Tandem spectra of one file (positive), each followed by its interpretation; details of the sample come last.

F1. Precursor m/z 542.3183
70.0654/100 <C4H8N+>
72.0810/6 <C4H10N+>
86.0965/16 <C5H12N+>
183.1492/77 <C10H19N2O+>
184.1522/3
187.1077/18 <C8H15N2O3+>
211.1441/63 <C11H19N2O2+>
212.1473/3
215.1024/5 <C9H15N2O4+>
229.1542/5 <C11H21N2O3+>
231.1703/17 <C11H23N2O3+>
312.1551/6 <C14H22N3O5+>
328.2227/80 <C16H30N3O4+>
329.2247/5
Annotation?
Likely formula C25H43N5O8 ([M+H]+, ion C25H44N5O8+). (p = 1.00). It comes off at 3.0 min.
Structure candidates for C25H43N5O8 [M+H]+, most likely first: CC(C)CC(NC(=O)C1CCCN1C(=O)C(NC(=O)C(N)CC(=O)O)C(C)C)C(=O)NC(C(=O)O)C(C)C (in silico): 14%; CCC(C)C(NC(=O)C1CCCN1C(=O)C(NC(=O)C(N)CC(=O)O)C(C)C)C(=O)NC(C(=O)O)C(C)C (in silico): 6%; not listed: 80%

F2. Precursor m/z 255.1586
57.0703/8 <C4H9+>
95.0856/5 <C7H11+>
109.1012/15 <C8H13+>
125.0957/4
135.0803/3
137.0961/6 <C9H13O+>
139.0753/13 <C8H11O2+>
149.1326/11 <C11H17+>
151.1481/11 <C11H19+>
167.1433/7 <C11H19O+ (C3H4O3 lost)>
191.1430/5 <C13H19O+ (CH2O2 + H2O lost)>
193.1585/4
195.1379/100 <C12H19O2+ (C2H4O2 lost)>
196.1414/5
232.9279/4
255.1584/8 <C14H23O4+ (precursor)>
What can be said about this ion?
The ion is C14H23O4+. (p = 0.99). It comes off at 4.7 min.

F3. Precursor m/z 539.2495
70.0654/100 <C4H8N+>
120.0807/14 <C8H10N+>
186.0912/4
231.1127/7 <C13H15N2O2+>
249.1230/11 <C13H17N2O3+>
263.1385/87 <C14H19N2O3+>
264.1418/6
What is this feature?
The ion is C28H35N4O7+. (p = 0.99). It comes off at 3.5 min.

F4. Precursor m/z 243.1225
59.0496/100 <C3H7O+>
70.9435/5
81.0069/5
81.0336/5 <C5H5O+>
103.0754/30 <C5H11O2+>
109.0286/29 <C6H5O2+>
131.9745/12
136.0883/5
141.0547/12 <C7H9O3+>
149.9852/11
150.8323/5
159.9696/10
177.9805/20
185.0812/26 <C9H13O4+ (C3H6O lost)>
243.1221/85 <C12H19O5+ (precursor)>
Annotation?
The ion is C12H19O5+. (p = 0.99). It comes off at 5.2 min.

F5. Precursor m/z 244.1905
57.0702/3
69.0700/3
81.0700/9 <C6H9+>
83.0856/9 <C6H11+>
86.0601/4
93.0698/3
95.0856/8 <C7H11+>
97.1013/6 <C7H13+>
100.0756/7 <C5H10NO+>
107.0855/6 <C8H11+>
121.1013/5 <C9H13+>
163.1482/15 <C12H19+ (CH7NO3 lost)>
173.1329/4 <C13H17+ (H9NO3 lost)>
180.1747/31 <C12H22N+ (CH2O2 + H2O lost)>
181.1586/5 <C12H21O+ (CH5NO2 lost)>
198.1852/6 <C12H24NO+ (CH2O2 lost)>
208.1696/4 <C13H22NO+ (2 H2O lost)>
226.1804/100 <C13H24NO2+ (H2O lost)>
226.2154/36
227.1840/5
Which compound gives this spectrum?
Likely formula C13H25NO3 ([M+H]+, ion C13H26NO3+). (p = 0.97). It comes off at 4.3 min.
Structure candidates for C13H25NO3 [M+H]+, most likely first: 13-amino-13-oxotridecanoic acid, NC(=O)CCCCCCCCCCCC(=O)O (in silico): 21%; not listed: 79%

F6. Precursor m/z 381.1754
71.0495/5 <C4H7O+>
75.0443/9 <C3H7O2+>
81.0337/6 <C5H5O+>
85.0285/15 <C4H5O2+>
87.0442/3
95.0492/28 <C6H7O+>
97.0647/3
99.0442/35 <C5H7O2+>
109.0286/5 <C6H5O2+>
111.0442/6 <C6H7O2+>
125.0596/15 <C7H9O2+>
127.0392/6 <C6H7O3+>
127.0756/8 <C7H11O2+>
141.0548/16 <C7H9O3+>
155.0704/100 <C8H11O3+>
159.0652/7 <C7H11O4+>
173.0811/5 <C8H13O4+>
Best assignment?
The ion is C16H29O10+. (p = 0.98). It comes off at 5.5 min.
Structure candidates for C16H30O11 [M+H-H2O]+, most likely first: COCC1OC(OC2C(COC)OC(O)C(OC)C2O)C(OC)C(O)C1O: 30%; COCC1OC(OC2C(COC)OC(O)C(O)C2OC)C(O)C(OC)C1O: 12%; not listed: 58%

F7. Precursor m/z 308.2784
57.0704/58 <C4H9+>
71.0858/77 <C5H11+>
83.0856/7 <C6H11+>
85.1012/91 <C6H13+>
89.0597/92
128.0118/4
133.0861/32
151.0966/100 <C6H15O4+>
291.2527/32 <C16H35O4+ (NH3 lost)>
What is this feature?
Likely formula C16H34O4 ([M+NH4]+, ion C16H38NO4+). Class: Organooxygen compounds. (p = 0.97). It comes off at 5.8 min.
Structure candidates for C16H34O4 [M+NH4]+, most likely first: 2-[2-(2-decoxyethoxy)ethoxy]ethanol, CCCCCCCCCCOCCOCCOCCO: 49%; 2-[2-[2-(8-methylnonoxy)ethoxy]ethoxy]ethanol, CC(C)CCCCCCCOCCOCCOCCO: 14%; 2-[2-[2-(3-methylnonoxy)ethoxy]ethoxy]ethanol, CCCCCCC(C)CCOCCOCCOCCO: 6%; 2-[2-[2-(7-methylnonoxy)ethoxy]ethoxy]ethanol, CCC(C)CCCCCCOCCOCCOCCO: 4%; not listed: 27%

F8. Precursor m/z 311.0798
92.0494/19 <C6H6N+>
108.0443/34 <C6H6NO+>
154.0611/3 <C6H8N3O2+>
155.0688/5
156.0113/64 <C6H6NO2S+>
156.0768/75 <C6H10N3O2+>
173.0584/3
218.0230/11 <C6H8N3O4S+ (C6H7N lost)>
230.0795/4
245.1031/17 <C12H13N4O2+ (H2O2S lost)>
311.0800/100 <C12H15N4O4S+ (precursor)>
What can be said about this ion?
[M+H]+, C12H14N4O4S, COc1cc(NS(=O)(=O)c2ccc(N)cc2)nc(OC)n1, Sulfadimethoxine [level 2] The isomer Sulfadoxine (COc1ncnc(NS(=O)(=O)c2ccc(N)cc2)c1OC) fits about as well. It comes off at 3.6 min.

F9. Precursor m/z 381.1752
71.0494/6 <C4H7O+>
75.0442/13 <C3H7O2+>
81.0336/8 <C5H5O+>
85.0284/19 <C4H5O2+>
87.0441/4 <C4H7O2+>
95.0492/29 <C6H7O+>
99.0441/37 <C5H7O2+>
109.0284/10 <C6H5O2+>
111.0439/5 <C6H7O2+>
113.0596/5 <C6H9O2+>
125.0597/18 <C7H9O2+>
127.0389/6 <C6H7O3+>
127.0755/11 <C7H11O2+>
141.0547/13 <C7H9O3+>
155.0703/100 <C8H11O3+>
156.0732/5
159.0651/5 <C7H11O4+>
173.0808/6 <C8H13O4+>
What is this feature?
The ion is C16H29O10+. (p = 0.98). It comes off at 5.0 min.
Structure candidates for C16H30O11 [M+H-H2O]+, most likely first: COCC1OC(OC2C(COC)OC(O)C(OC)C2O)C(OC)C(O)C1O: 30%; COCC1OC(OC2C(COC)OC(O)C(O)C2OC)C(O)C(OC)C1O: 12%; not listed: 58%

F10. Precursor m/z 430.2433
70.0654/26 <C4H8N+>
72.0810/10 <C4H10N+>
81.0700/8 <C6H9+>
84.0808/17 <C5H10N+>
86.0964/16 <C5H12N+>
89.0595/3
99.0442/4
110.0713/4
115.0391/9 <C5H7O3+>
120.0806/5 <C8H10N+>
123.1168/26 <C9H15+>
129.1018/4
159.0652/29 <C7H11O4+>
216.1230/100 <C10H18NO4+>
430.2427/27 <C21H36NO8+ (precursor)>
What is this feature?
Best ion formula, uncertain: C21H36NO8+. (p = 0.58). It comes off at 3.1 min.

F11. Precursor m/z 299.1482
55.0548/4 <C4H7+>
57.0340/9 <C3H5O+>
61.0289/4 <C2H5O2+>
69.0338/76 <C4H5O+>
71.0496/5 <C4H7O+>
81.0338/6 <C5H5O+>
83.0493/25 <C5H7O+>
85.0285/25 <C4H5O2+>
87.0441/8 <C4H7O2+>
99.0439/9 <C5H7O2+>
103.0388/7 <C4H7O3+>
107.0856/52 <C8H11+>
111.0441/31 <C6H7O2+>
119.0855/6 <C9H11+>
129.0546/42 <C6H9O3+>
135.0804/100 <C9H11O+>
136.0840/6
147.0653/23 <C6H11O4+>
165.0757/12 <C6H13O5+>
What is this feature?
Likely formula C15H22O6 ([M+H]+, ion C15H23O6+). (p = 0.98). It comes off at 5.5 min.
Structure candidates for C15H22O6 [M+H]+, most likely first: Cc1ccc(C2OCC(O)C(C(O)C(O)CO)O2)cc1C: 14%; Cc1ccc(C2OC(CO)C(O)C(C(O)CO)O2)cc1C: 11%; Cc1ccc(C2OCC(O)C(C(O)C(O)CO)O2)c(C)c1: 5%; not listed: 70%

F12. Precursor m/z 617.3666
70.0654/100 <C4H8N+>
72.0811/5 <C4H10N+>
77.9637/5
80.9593/5
86.0965/28 <C5H12N+>
87.0570/4
98.0600/27 <C5H8NO+>
126.0552/50 <C6H8NO2+>
183.1492/9 <C10H19N2O+>
195.1127/12 <C10H15N2O2+>
211.1432/10 <C11H19N2O2+>
213.1239/73 <C10H17N2O3+>
240.1139/5 <C14H14N3O+>
292.7269/5
308.8544/6
310.1755/46 <C15H24N3O4+>
327.0812/6
405.2444/6 <C16H33N6O6+>
407.2292/62 <C20H31N4O5+>
441.7983/7
499.5890/6
504.2811/18 <C25H38N5O6+>
What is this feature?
Likely formula C31H48N6O7 ([M+H]+, ion C31H49N6O7+). (p = 0.98). It comes off at 3.0 min.
Structure candidates for C31H48N6O7 [M+H]+, most likely first: CC(C)CC(N)C(=O)N1CCCC1C(=O)N1CCCC1C(=O)N1CCCC1C(=O)N1CCCC1C(=O)N1CCCC1C(=O)O: 23%; CCC(C)C(N)C(=O)N1CCCC1C(=O)N1CCCC1C(=O)N1CCCC1C(=O)N1CCCC1C(=O)N1CCCC1C(=O)O (in silico): 12%; not listed: 65%

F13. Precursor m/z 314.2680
69.0703/6 <C5H9+>
128.1434/100 <C8H18N+>
129.1467/4
149.0601/7
168.1384/17 <C10H18NO+>
186.1489/28 <C10H20NO2+>
Identity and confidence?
The ion is C18H36NO3+. (p = 0.99). It comes off at 4.5 min.

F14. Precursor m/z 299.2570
55.0547/22 <C4H7+>
57.0703/68 <C4H9+>
67.0546/39 <C5H7+>
69.0702/59 <C5H9+>
71.0858/94 <C5H11+>
81.0700/95 <C6H9+>
83.0856/80 <C6H11+>
85.1013/26 <C6H13+>
93.0697/20 <C7H9+>
95.0855/100 <C7H11+>
97.1012/66 <C7H13+>
107.0853/21 <C8H11+>
109.1011/38 <C8H13+>
119.0855/23 <C9H11+>
121.1011/21 <C9H13+>
123.1166/37 <C9H15+>
133.1012/26 <C10H13+>
141.1274/43 <C9H17O+>
147.1168/21 <C11H15+>
155.1433/44 <C10H19O+>
161.1323/21 <C12H17+>
245.2267/32 <C18H29+ (3 H2O lost)>
Identity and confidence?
Likely formula C18H34O3 ([M+H]+, ion C18H35O3+). (p = 0.84). It comes off at 5.9 min.
Structure candidates for C18H34O3 [M+H]+, most likely first: 9-Oxooctadecanoic acid, CCCCCCCCCC(=O)CCCCCCCC(=O)O: 46%; 10-Oxooctadecanoic acid, CCCCCCCCC(=O)CCCCCCCCC(=O)O: 5%; FA 18:1+1O, CCCCCCCCC1OC1CCCCCCCC(=O)O: 4%; not listed: 45%

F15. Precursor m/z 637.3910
70.0654/84 <C4H8N+>
72.0809/12 <C4H10N+>
86.0964/10 <C5H12N+>
183.1491/71 <C10H19N2O+>
185.1646/5 <C10H21N2O+>
187.1077/17 <C8H15N2O3+>
211.1440/100 <C11H19N2O2+>
215.1030/7
282.2173/8 <C15H28N3O2+>
310.2114/50 <C14H26N6O2+•>
312.1543/18 <C12H20N6O4+•>
379.2329/7
425.2397/28 <C20H33N4O6+>
496.3102/6
524.3091/15
Best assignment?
Likely formula C31H52N6O8 ([M+H]+, ion C31H53N6O8+). (p = 0.99). It comes off at 3.2 min.

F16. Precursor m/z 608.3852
70.0654/3
87.0441/13 <C4H7O2+>
89.0597/100 <C4H9O2+>
131.0700/5
133.0859/62 <C6H13O3+>
177.1122/16 <C8H17O4+>
Annotation?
[M+NH4]+ of C26H54O14. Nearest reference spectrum HO-PEG13-OH, OCCOCCOCCOCCOCCOCCOCCOCCOCCOCCOCCOCCOCCO; the fit is partial, so an isomer is as likely. It comes off at 3.0 min.

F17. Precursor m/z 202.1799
69.0703/3
83.0857/7 <C6H11+>
84.9597/23
102.9701/4
143.9967/9
156.1747/100 <C10H22N+ (CH2O2 lost)>
162.0074/24
What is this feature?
Likely formula C11H23NO2 ([M+H]+, ion C11H24NO2+). (p = 0.99). It comes off at 3.9 min.
Structure candidates for C11H23NO2 [M+H]+, most likely first: 2-aminoundecanoic acid, CCCCCCCCCC(N)C(=O)O: 45%; CC(C)CCCCCCC(N)C(=O)O (in silico): 7%; not listed: 48%

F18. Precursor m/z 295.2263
55.0547/28 <C4H7+>
67.0546/58 <C5H7+>
69.0702/27 <C5H9+>
71.0858/64 <C5H11+>
79.0543/26 <C6H7+>
81.0700/47 <C6H9+>
93.0698/28 <C7H9+>
95.0855/39 <C7H11+>
97.1011/43 <C7H13+>
99.0805/52 <C6H11O+>
105.0699/26 <C8H9+>
107.0855/42 <C8H11+>
109.1011/33 <C8H13+>
111.0805/31 <C7H11O+>
121.1014/27 <C9H13+>
125.0961/43 <C8H13O+>
133.1012/31 <C10H13+>
151.1119/36 <C10H15O+>
163.1121/26 <C11H15O+>
165.1277/27 <C11H17O+>
277.2159/100 <C18H29O2+ (H2O lost)>
295.2247/49 <C18H31O3+ (precursor)>
Best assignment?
The ion is C18H31O3+. Class: Fatty Acyls. (p = 1.00). It comes off at 4.4 min.

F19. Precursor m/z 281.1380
55.0548/3
57.0340/11 <C3H5O+>
61.0288/8 <C2H5O2+>
69.0338/38 <C4H5O+>
81.0336/6 <C5H5O+>
83.0492/10 <C5H7O+>
85.0285/11 <C4H5O2+>
91.0391/7 <C3H7O3+>
99.0438/4
107.0855/54 <C8H11+>
111.0442/8 <C6H7O2+>
119.0858/7 <C9H11+>
129.0545/8 <C6H9O3+>
135.0804/100 <C9H11O+>
136.0840/4
147.0656/7 <C6H11O4+>
Identity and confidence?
The ion is C15H21O5+. (p = 1.00). It comes off at 5.5 min.
Structure candidates for C15H22O6 [M+H-H2O]+, most likely first: Cc1ccc(C2OC(CO)C(O)C(C(O)CO)O2)cc1C: 27%; Cc1ccc(C2OCC(O)C(C(O)C(O)CO)O2)cc1C: 9%; Cc1ccc(C2OCC(O)C(C(O)C(O)CO)O2)c(C)c1: 7%; not listed: 57%

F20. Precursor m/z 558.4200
57.0341/4
59.0496/100 <C3H7O+>
117.0909/39 <C6H13O2+>
155.0703/12 <C8H11O3+>
156.0739/3
175.1327/14 <C9H19O3+>
233.1747/4 <C12H25O4+>
What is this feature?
[M+NH4]+ of C27H56O10: PPG (9), CC(O)COC(C)COC(C)COC(C)COC(C)COC(C)COC(C)COC(C)COC(C)CO. (p = 0.96). It comes off at 4.9 min.
Structure candidates for C27H56O10 [M+NH4]+, most likely first: PPG (9), CC(O)COC(C)COC(C)COC(C)COC(C)COC(C)COC(C)COC(C)COC(C)CO: 96%; not listed: 4%

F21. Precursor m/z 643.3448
70.0654/100 <C4H8N+>
98.0600/7 <C5H8NO+>
126.0549/6 <C6H8NO2+>
127.0864/6 <C6H11N2O+>
136.0756/47 <C8H10NO+>
155.0815/13 <C7H11N2O2+>
229.1546/32 <C11H21N2O3+>
233.1283/32 <C13H17N2O2+>
252.1341/5 <C12H18N3O3+>
261.1230/18 <C14H17N2O3+>
286.1755/8 <C13H24N3O4+>
383.2287/18 <C18H31N4O5+>
415.1981/4 <C21H27N4O5+>
480.2815/24 <C23H38N5O6+>
481.2846/3
643.3441/12 <C32H47N6O8+ (precursor)>
Best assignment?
Likely formula C32H46N6O8 ([M+H]+, ion C32H47N6O8+). (p = 1.00). It comes off at 2.9 min.
Structure candidates for C32H46N6O8 [M+H]+, most likely first: CCC(C)C(NC(=O)C1CCCN1C(=O)CNC(=O)C1CCCN1C(=O)C1CCCN1C(=O)C(N)Cc1ccc(O)cc1)C(=O)O (in silico): 9%; CC(C)CC(NC(=O)C1CCCN1C(=O)CNC(=O)C1CCCN1C(=O)C1CCCN1C(=O)C(N)Cc1ccc(O)cc1)C(=O)O (in silico): 7%; not listed: 84%

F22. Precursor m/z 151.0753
79.0544/4 <C6H7+ (C3H4O2 lost)>
87.0041/4
88.0231/9
91.0542/10 <C7H7+ (C2H4O2 lost)>
97.0283/4
105.0699/13 <C8H9+ (CH2O2 lost)>
107.0855/100 <C8H11+ (CO2 lost)>
108.0889/5
109.0648/8 <C7H9O+ (C2H2O lost)>
128.0193/3
133.0649/6 <C9H9O+ (H2O lost)>
151.0753/9 <C9H11O2+ (precursor)>
Identity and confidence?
Likely formula C9H10O2 ([M+H]+, ion C9H11O2+). (p = 1.00). It comes off at 4.1 min.
Structure candidates for C9H10O2 [M+H]+, most likely first: 3,4-Dimethylbenzoic acid, Cc1ccc(C(=O)O)cc1C: 21%; 2,3-dimethylbenzoic acid, Cc1cccc(C(=O)O)c1C: 8%; 3,5-dimethylbenzoic acid, Cc1cc(C)cc(C(=O)O)c1: 8%; 2,4-dimethylbenzoic acid, Cc1ccc(C(=O)O)c(C)c1: 5%; not listed: 58%

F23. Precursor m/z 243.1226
53.9398/4
59.0496/87 <C3H7O+>
67.0548/4 <C5H7+>
103.0754/22 <C5H11O2+>
109.0285/31 <C6H5O2+>
125.0600/6 <C7H9O2+>
131.9739/10
140.0476/4
141.0549/19 <C7H9O3+>
159.9698/8
177.9792/10
185.0813/29 <C9H13O4+ (C3H6O lost)>
243.1225/100 <C12H19O5+ (precursor)>
What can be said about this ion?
The ion is C12H19O5+. (p = 0.99). It comes off at 5.7 min.

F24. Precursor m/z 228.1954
55.0546/10 <C4H7+>
67.0547/25 <C5H7+>
69.0702/27 <C5H9+>
81.0700/37 <C6H9+>
83.0857/39 <C6H11+>
95.0855/100 <C7H11+>
97.0648/6 <C6H9O+>
97.1011/22 <C7H13+>
105.9349/7
109.1012/50 <C8H13+>
111.0800/7 <C7H11O+>
119.0857/10 <C9H11+>
119.9751/10
133.1011/19 <C10H13+ (C3H13NO2 lost)>
146.9614/10
147.1163/9 <C11H15+ (C2H11NO2 lost)>
151.1479/7 <C11H19+ (C2H7NO2 lost)>
163.9406/29
163.9653/8
175.1484/54 <C13H19+ (2 H2O + NH3 lost)>
181.9501/10
193.1592/19 <C13H21O+ (H2O + NH3 lost)>
What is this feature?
The ion is C13H26NO2+. (p = 1.00). It comes off at 4.7 min.

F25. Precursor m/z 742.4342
70.0654/65 <C4H8N+>
72.0810/8 <C4H10N+>
86.0964/9 <C5H12N+>
183.1491/64 <C10H19N2O+>
184.1526/3
185.1647/10 <C10H21N2O+>
187.1077/15 <C8H15N2O3+>
211.1441/100 <C11H19N2O2+>
212.1474/5
213.1595/7 <C11H21N2O2+>
215.1026/8 <C9H15N2O4+>
282.2169/6 <C15H28N3O2+>
310.2117/44 <C16H28N3O3+>
311.2144/4
312.1545/19 <C14H22N3O5+>
395.3021/4
397.2440/3
423.2964/8
425.2392/21
496.3121/3
524.3073/14
528.3385/12
What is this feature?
Likely formula C34H59N7O11 ([M+H]+, ion C34H60N7O11+). Class: Carboxylic acids and derivatives. (p = 1.00). It comes off at 3.2 min.

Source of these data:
Organism or sample type: Homo sapiens
MS platform: Q Exactive
Preparation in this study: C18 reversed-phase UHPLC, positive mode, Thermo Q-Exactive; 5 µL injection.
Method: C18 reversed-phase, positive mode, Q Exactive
Time: 12:00
Data set: SEED - - part 1 Jan 2018
